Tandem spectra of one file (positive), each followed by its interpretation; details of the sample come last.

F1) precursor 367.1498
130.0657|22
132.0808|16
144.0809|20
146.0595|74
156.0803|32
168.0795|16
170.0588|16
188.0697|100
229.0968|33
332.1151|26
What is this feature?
[M+H]+, C17H22N2O7, NC(Cc1cn(C2OC(CO)C(O)C(O)C2O)c2ccccc12)C(=O)O, 1-beta-D-Glucopyranosyl-L-tryptophan [level 2]. RT = 0.9 min.
Annotated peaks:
130.0657 = C9H8N+ indolylmethyl (quinolinium)
132.0808 = C9H10N+
144.0809 = C10H10N+
146.0595 = C9H8NO+
156.0803 = C11H10N+
229.0968 = C13H13N2O2+

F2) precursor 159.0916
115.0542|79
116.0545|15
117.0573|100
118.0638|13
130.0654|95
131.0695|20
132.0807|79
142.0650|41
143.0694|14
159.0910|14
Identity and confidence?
C10H11N2+; most likely C10H10N2 as [M+H]+. No structure assigned. Likely class: Indoles and derivatives. Estimated probability 0.94. RT = 1.0 min.
Annotated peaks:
115.0542 = C9H7+ loss of CH4N2
117.0573 = C8H7N+•
130.0654 = C9H8N+ loss of CH3N
132.0807 = C9H10N+ loss of HCN
142.0650 = C10H8N+ loss of NH3
159.0910 = precursor
Candidates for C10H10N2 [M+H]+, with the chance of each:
1,2,3,4-tetrahydropyrrolo[2,3-b]indole, c1ccc2c3c([nH]c2c1)NCC3 (0.39)
3-(aziridin-2-yl)-1H-indole, c1ccc2c(C3CN3)c[nH]c2c1 (0.10)
2-(1H-indol-3-yl)ethanimine, N=CCc1c[nH]c2ccccc12 (0.06)
something else (0.45)

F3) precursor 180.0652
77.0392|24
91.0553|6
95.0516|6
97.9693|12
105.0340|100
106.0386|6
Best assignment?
The ion is C9H10NO3+. Likely class: Benzene and substituted derivatives. Estimated probability 1.00. RT = 1.6 min.
Annotated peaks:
77.0392 = C6H5+
91.0553 = C7H7+ loss of C2H3NO3
105.0340 = C7H5O+ loss of C2H5NO2

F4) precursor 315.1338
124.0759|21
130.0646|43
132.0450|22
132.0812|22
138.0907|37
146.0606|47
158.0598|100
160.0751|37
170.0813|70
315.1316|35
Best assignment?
C17H19N2O4+; most likely C17H18N2O4 as [M+H]+. No structure assigned. Estimated probability 0.85. RT = 3.6 min.
Annotated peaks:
124.0759 = C7H10NO+
130.0646 = C9H8N+
132.0450 = C8H6NO+
132.0812 = C9H10N+
138.0907 = C8H12NO+
146.0606 = C9H8NO+
158.0598 = C10H8NO+
160.0751 = C10H10NO+
170.0813 = C8H12NO3+
315.1316 = precursor

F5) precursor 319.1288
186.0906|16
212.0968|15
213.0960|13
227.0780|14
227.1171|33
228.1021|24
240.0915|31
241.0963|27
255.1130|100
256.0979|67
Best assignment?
C16H19N2O5+; most likely C16H18N2O5 as [M+H]+. No structure assigned. Estimated probability 0.91. RT = 4.1 min.
Annotated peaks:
186.0906 = C12H12NO+
227.0780 = C10H13NO5+•
227.1171 = C14H15N2O+ loss of C2H4O4
228.1021 = C14H14NO2+ loss of C2H5NO3
241.0963 = C14H13N2O2+ loss of C2H6O3
255.1130 = C15H15N2O2+ loss of CH2O2 + H2O
256.0979 = C15H14NO3+ loss of CH5NO2

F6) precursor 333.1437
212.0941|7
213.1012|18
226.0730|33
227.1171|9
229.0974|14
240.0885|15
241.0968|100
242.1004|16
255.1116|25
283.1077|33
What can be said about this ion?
C17H21N2O5+; most likely C17H20N2O5 as [M+H]+. No structure assigned. Estimated probability 0.94. RT = 4.3 min.
Annotated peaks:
226.0730 = C13H10N2O2+•
227.1171 = C14H15N2O+
229.0974 = C13H13N2O2+
240.0885 = C14H12N2O2+•
241.0968 = C14H13N2O2+ loss of C3H8O3
283.1077 = C16H15N2O3+ loss of CH6O2

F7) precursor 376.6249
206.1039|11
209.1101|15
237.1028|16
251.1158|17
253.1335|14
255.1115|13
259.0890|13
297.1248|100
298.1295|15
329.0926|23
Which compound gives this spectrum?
Not annotated. RT = 4.5 min

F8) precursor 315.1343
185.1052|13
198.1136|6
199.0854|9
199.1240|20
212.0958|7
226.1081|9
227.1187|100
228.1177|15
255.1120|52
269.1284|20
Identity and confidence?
C17H19N2O4+; most likely C17H18N2O4 as [M+H]+. No structure assigned. Estimated probability 0.91. RT = 4.6 min.
Annotated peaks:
199.1240 = C13H15N2+
226.1081 = C11H16NO4+ loss of C6H3N
227.1187 = C14H15N2O+ loss of C3H4O3
255.1120 = C15H15N2O2+ loss of C2H4O2
269.1284 = C16H17N2O2+ loss of CH2O2

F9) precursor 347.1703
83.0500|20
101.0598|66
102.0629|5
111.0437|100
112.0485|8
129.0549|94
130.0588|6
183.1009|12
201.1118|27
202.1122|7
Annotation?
C16H27O8+; most likely C16H26O8 as [M+H]+. No structure assigned. Estimated probability 0.90. RT = 4.7 min.
Annotated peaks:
83.0500 = C5H7O+
101.0598 = C5H9O2+
111.0437 = C6H7O2+
129.0549 = C6H9O3+
183.1009 = C10H15O3+
201.1118 = C10H17O4+
Candidates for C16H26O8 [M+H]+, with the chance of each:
6-[4-(5-carboxypentanoyloxy)butoxy]-6-oxohexanoic acid, O=C(O)CCCCC(=O)OCCCCOC(=O)CCCCC(=O)O (0.46)
6-[3-(5-carboxypentanoyloxy)butoxy]-6-oxohexanoic acid, CC(CCOC(=O)CCCCC(=O)O)OC(=O)CCCCC(=O)O (0.15)
CC(COC(=O)CCCCC(=O)O)COC(=O)CCCCC(=O)O (0.05)
something else (0.34)

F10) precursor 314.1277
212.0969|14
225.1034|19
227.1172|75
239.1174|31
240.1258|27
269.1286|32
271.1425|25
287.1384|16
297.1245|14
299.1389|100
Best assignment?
Unassigned. RT = 4.9 min

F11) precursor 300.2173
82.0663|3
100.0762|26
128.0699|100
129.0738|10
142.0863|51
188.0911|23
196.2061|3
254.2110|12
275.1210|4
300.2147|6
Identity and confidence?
C16H30NO4+; most likely C16H29NO4 as [M+H]+. No structure assigned. Likely class: Carboxylic acids and derivatives. Estimated probability 0.98. RT = 5.0 min.
Annotated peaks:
100.0762 = C5H10NO+
128.0699 = C6H10NO2+
142.0863 = C7H12NO2+
188.0911 = C8H14NO4+
254.2110 = C15H28NO2+ loss of CH2O2
300.2147 = precursor
Candidates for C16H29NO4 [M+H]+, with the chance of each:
4-(2-ethylhexoxy)-4-oxo-2-pyrrolidin-1-ylbutanoic acid, CCCCC(CC)COC(=O)CC(C(=O)O)N1CCCC1 (0.22)
CCCCC(CC)COC(=O)CCN1CCCC1C(=O)O (in silico) (0.08)
something else (0.70)

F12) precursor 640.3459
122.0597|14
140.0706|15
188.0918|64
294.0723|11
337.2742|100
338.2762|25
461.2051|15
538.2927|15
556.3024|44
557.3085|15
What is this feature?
C29H55NO12P+; most likely C29H54NO12P as [M+H]+. No structure assigned. Likely class: Glycerophospholipids. Estimated probability 0.97. RT = 6.6 min.
Annotated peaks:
122.0597 = C7H8NO+
140.0706 = C7H10NO2+
188.0918 = C8H14NO4+
337.2742 = C21H37O3+
538.2927 = C28H45NO7P+
556.3024 = C28H47NO8P+ loss of CH8O4
Candidates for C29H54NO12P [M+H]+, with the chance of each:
CCCCCC=CCC=CCCCCCCCC(=O)OCC(O)COP(=O)(O)OCCNCC1(O)OCC(O)C(O)C1O (0.44)
CCCCCC=CCC=CCCCCCCCC(=O)OC(CO)COP(=O)(O)OCCNCC1(O)OCC(O)C(O)C1O (0.27)
Hexosyl LPE 18:2, CCCCCC=CCC=CCCCCCCCC(=O)OC(CO)COP(=O)(O)OCCNC1OC(CO)C(O)C(O)C1O (0.06)
something else (0.23)

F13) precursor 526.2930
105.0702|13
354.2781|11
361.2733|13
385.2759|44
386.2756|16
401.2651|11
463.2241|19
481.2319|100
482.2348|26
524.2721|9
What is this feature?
LPE 22:6, C27H44NO7P, [M+H]+; lysophosphatidylethanolamine by its class-specific fragments. RT = 6.8 min.
Annotated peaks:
105.0702 = C8H9+
361.2733 = C23H37O3+
463.2241 = C25H36O6P+ loss of C2H9NO

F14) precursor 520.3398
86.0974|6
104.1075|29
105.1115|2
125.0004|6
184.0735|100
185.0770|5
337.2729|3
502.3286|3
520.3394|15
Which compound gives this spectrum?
lysophosphatidylcholine; LPC 18:2; C26H50NO7P; [M+H]+. RT = 6.8 min.
Annotated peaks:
86.0974 = C5H12N+
104.1075 = C5H14NO+
125.0004 = C2H6O4P+
184.0735 = C5H15NO4P+
520.3394 = precursor

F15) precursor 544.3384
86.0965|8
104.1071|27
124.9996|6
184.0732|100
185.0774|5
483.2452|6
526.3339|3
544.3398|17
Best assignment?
[M+H]+ of LPC 20:4, C28H50NO7P (rule-based lipid annotation). RT = 6.8 min.
Annotated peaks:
86.0965 = C5H12N+
104.1071 = C5H14NO+
124.9996 = C2H6O4P+
184.0732 = C5H15NO4P+
544.3398 = precursor

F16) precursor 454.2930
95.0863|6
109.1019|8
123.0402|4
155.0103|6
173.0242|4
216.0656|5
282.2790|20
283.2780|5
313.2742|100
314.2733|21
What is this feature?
lysophosphatidylethanolamine; LPE 16:0; C21H44NO7P; [M+H]+. RT = 6.9 min.
Annotated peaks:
95.0863 = C7H11+
109.1019 = C8H13+
155.0103 = C3H8O5P+
282.2790 = C18H36NO+
313.2742 = C19H37O3+

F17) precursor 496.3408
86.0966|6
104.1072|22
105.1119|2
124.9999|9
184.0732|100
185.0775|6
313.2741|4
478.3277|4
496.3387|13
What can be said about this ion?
Level 3: LPC 16:0 | C24H50NO7P | [M+H]+. RT = 7.0 min.
Annotated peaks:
86.0966 = C5H12N+
104.1072 = C5H14NO+
124.9999 = C2H6O4P+
184.0732 = C5H15NO4P+
313.2741 = C19H37O3+
496.3387 = precursor

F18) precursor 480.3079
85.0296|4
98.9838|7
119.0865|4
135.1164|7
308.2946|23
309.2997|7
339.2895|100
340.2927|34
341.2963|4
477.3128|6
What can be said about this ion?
lysophosphatidylethanolamine; LPE 18:1; C23H46NO7P; [M+H]+. RT = 7.1 min.
Annotated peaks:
98.9838 = H4O4P+
119.0865 = C9H11+
135.1164 = C10H15+
308.2946 = C20H38NO+
339.2895 = C21H39O3+

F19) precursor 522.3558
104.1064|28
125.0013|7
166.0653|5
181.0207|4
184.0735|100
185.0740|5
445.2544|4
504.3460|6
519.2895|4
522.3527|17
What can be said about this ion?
lysophosphatidylcholine; LPC 18:1; C26H52NO7P; [M+H]+. RT = 7.1 min.
Annotated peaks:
104.1064 = C5H14NO+
166.0653 = C12H8N+
184.0735 = C5H15NO4P+
504.3460 = C26H51NO6P+ loss of H2O
522.3527 = precursor

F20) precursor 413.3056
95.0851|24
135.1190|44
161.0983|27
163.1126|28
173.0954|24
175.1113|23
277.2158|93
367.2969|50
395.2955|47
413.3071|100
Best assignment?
C27H41O3+; most likely C27H40O3 as [M+H]+. No structure assigned. Likely class: Steroids and steroid derivatives. Estimated probability 0.92. RT = 8.0 min.
Annotated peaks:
95.0851 = C7H11+
163.1126 = C11H15O+
173.0954 = C12H13O+
175.1113 = C12H15O+
277.2158 = C18H29O2+
395.2955 = C27H39O2+ loss of H2O
413.3071 = precursor
Candidates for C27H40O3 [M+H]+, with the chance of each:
CC(CCCC(C)C1CCC2C3C=CC4=CC(=O)CCC4(C)C3CCC12C)C(=O)O (in silico) (0.15)
COC(=O)CCCCC(C)C1CCC2C3C=CC4=CC(=O)CCC4(C)C3CCC12C (0.04)
something else (0.81)

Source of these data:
Source: Homo sapiens
Instrument: maXis
Preparation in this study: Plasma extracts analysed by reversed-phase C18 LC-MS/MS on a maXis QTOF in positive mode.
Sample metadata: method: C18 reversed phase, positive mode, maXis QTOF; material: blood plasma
Data set: ONR - Human-Plasma - QTOF
Repository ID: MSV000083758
